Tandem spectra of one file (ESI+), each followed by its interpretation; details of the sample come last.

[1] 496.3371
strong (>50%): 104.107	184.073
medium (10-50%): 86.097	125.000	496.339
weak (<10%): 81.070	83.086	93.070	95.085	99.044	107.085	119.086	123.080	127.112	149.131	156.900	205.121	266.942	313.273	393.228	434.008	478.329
The ion is C24H51NO7P+. Class: Glycerophospholipids. (p = 1.00). Retention 351 s.
Peak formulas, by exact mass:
- m/z 496.339 C24H51NO7P+ precursor
- m/z 478.329 C24H49NO6P+ (H2O lost)
- m/z 313.273 C19H37O3+
- m/z 205.121 C13H17O2+
- m/z 184.073 C5H15NO4P+
- m/z 149.131 C11H17+
- m/z 125.000 C2H6O4P+
- m/z 123.080 C8H11O+
- m/z 119.086 C9H11+
- m/z 107.085 C8H11+
- m/z 104.107 C5H14NO+
- m/z 99.044 C5H7O2+
- m/z 95.085 C7H11+
- m/z 93.070 C7H9+
- m/z 86.097 C5H12N+
- m/z 81.070 C6H9+

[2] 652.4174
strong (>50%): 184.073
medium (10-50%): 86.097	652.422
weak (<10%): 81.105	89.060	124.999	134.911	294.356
The ion is C32H63NO10P+. (p = 0.99). Retention 374 s.
Peak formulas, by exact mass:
- m/z 652.422 C32H63NO10P+ precursor
- m/z 184.073 C5H15NO4P+
- m/z 124.999 C2H6O4P+
- m/z 86.097 C5H12N+

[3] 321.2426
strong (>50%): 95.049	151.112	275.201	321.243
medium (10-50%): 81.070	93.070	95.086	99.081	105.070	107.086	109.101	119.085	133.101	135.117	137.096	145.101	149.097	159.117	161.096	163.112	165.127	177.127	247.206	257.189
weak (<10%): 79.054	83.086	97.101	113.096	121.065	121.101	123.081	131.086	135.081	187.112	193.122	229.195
Level 3: related to FA 18:3 ethyl ester, with +O -H2 (+13.9793 Da). Formula C20H32O3, [M+H]+. Treat the relationship as a lead only. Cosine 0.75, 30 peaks. Retention 472 s.
Peak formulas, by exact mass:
- m/z 321.243 C20H33O3+ precursor
- m/z 275.201 C18H27O2+ (C2H6O lost)
- m/z 257.189 C18H25O+ (C2H8O2 lost)
- m/z 247.206 C17H27O+ (C3H6O2 lost)
- m/z 193.122 C12H17O2+
- m/z 177.127 C12H17O+
- m/z 165.127 C11H17O+
- m/z 163.112 C11H15O+
- m/z 161.096 C11H13O+
- m/z 159.117 C12H15+
- m/z 151.112 C10H15O+
- m/z 149.097 C10H13O+
- m/z 145.101 C11H13+
- m/z 137.096 C9H13O+
- m/z 135.117 C10H15+
- m/z 135.081 C9H11O+
- m/z 133.101 C10H13+
- m/z 131.086 C10H11+
- m/z 123.081 C8H11O+
- m/z 121.101 C9H13+
- m/z 121.065 C8H9O+
- m/z 119.085 C9H11+
- m/z 109.101 C8H13+
- m/z 107.086 C8H11+
- m/z 105.070 C8H9+
- m/z 97.101 C7H13+
- m/z 95.086 C7H11+
- m/z 95.049 C6H7O+
- m/z 93.070 C7H9+
- m/z 83.086 C6H11+
- m/z 81.070 C6H9+
- m/z 79.054 C6H7+

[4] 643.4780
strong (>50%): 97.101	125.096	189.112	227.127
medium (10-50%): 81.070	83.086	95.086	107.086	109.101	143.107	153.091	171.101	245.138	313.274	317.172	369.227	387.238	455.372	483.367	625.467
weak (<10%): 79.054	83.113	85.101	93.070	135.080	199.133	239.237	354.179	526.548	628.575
C36H67O9+; most likely C36H66O9 as [M+H]+. No structure assigned. (p = 0.99). Retention 490 s.
Peak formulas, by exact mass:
- m/z 625.467 C36H65O8+ (H2O lost)
- m/z 483.367 C28H51O6+
- m/z 455.372 C27H51O5+
- m/z 387.238 C20H35O7+
- m/z 369.227 C20H33O6+
- m/z 313.274 C19H37O3+
- m/z 245.138 C12H21O5+
- m/z 239.237 C16H31O+
- m/z 227.127 C12H19O4+
- m/z 199.133 C11H19O3+
- m/z 189.112 C9H17O4+
- m/z 171.101 C9H15O3+
- m/z 153.091 C9H13O2+
- m/z 143.107 C8H15O2+
- m/z 135.080 C9H11O+
- m/z 125.096 C8H13O+
- m/z 109.101 C8H13+
- m/z 107.086 C8H11+
- m/z 97.101 C7H13+
- m/z 95.086 C7H11+
- m/z 93.070 C7H9+
- m/z 85.101 C6H13+
- m/z 83.086 C6H11+
- m/z 81.070 C6H9+
- m/z 79.054 C6H7+

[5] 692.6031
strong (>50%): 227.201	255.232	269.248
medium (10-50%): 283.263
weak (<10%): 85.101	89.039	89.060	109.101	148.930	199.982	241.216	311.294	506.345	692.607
Precursor ion composition C39H82NO8+; no structure assigned. Retention 517 s.
Peak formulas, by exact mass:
- m/z 692.607 C39H82NO8+ precursor
- m/z 311.294 C20H39O2+
- m/z 283.263 C18H35O2+
- m/z 269.248 C17H33O2+
- m/z 255.232 C16H31O2+
- m/z 241.216 C15H29O2+
- m/z 227.201 C14H27O2+
- m/z 85.101 C6H13+

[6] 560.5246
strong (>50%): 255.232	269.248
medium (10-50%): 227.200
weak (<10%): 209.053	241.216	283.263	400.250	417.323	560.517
C33H70NO5+; most likely C33H66O5 as [M+NH4]+. No structure assigned. (p = 0.77). Retention 541 s.
Peak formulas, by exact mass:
- m/z 283.263 C18H35O2+
- m/z 269.248 C17H33O2+
- m/z 255.232 C16H31O2+
- m/z 241.216 C15H29O2+
- m/z 227.200 C14H27O2+

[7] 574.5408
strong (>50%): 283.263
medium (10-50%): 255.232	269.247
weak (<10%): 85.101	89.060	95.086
C34H72NO5+; most likely C34H68O5 as [M+NH4]+. No structure assigned. (p = 0.76). Retention 573 s.
Peak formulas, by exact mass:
- m/z 283.263 C18H35O2+
- m/z 269.247 C17H33O2+
- m/z 255.232 C16H31O2+
Structure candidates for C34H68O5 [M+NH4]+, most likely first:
- 22% 2-[2-(2-tetradecoxyethoxy)ethoxy]ethyl tetradecanoate, CCCCCCCCCCCCCCOCCOCCOCCOC(=O)CCCCCCCCCCCCC
- 13% 2-[2-(2-dodecoxyethoxy)ethoxy]ethyl hexadecanoate, CCCCCCCCCCCCCCCC(=O)OCCOCCOCCOCCCCCCCCCCCC
- 9% CCCCCCCCCCCCCCCCCCCCCCCCCCCC(=O)OCCOCCOCCO (in silico)
- 56% not listed

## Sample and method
Organism listed for the study: Homo sapiens
Mass spectrometer: Q Exactive
Run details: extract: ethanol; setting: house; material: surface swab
Project: Homechem LCMS data
Tags: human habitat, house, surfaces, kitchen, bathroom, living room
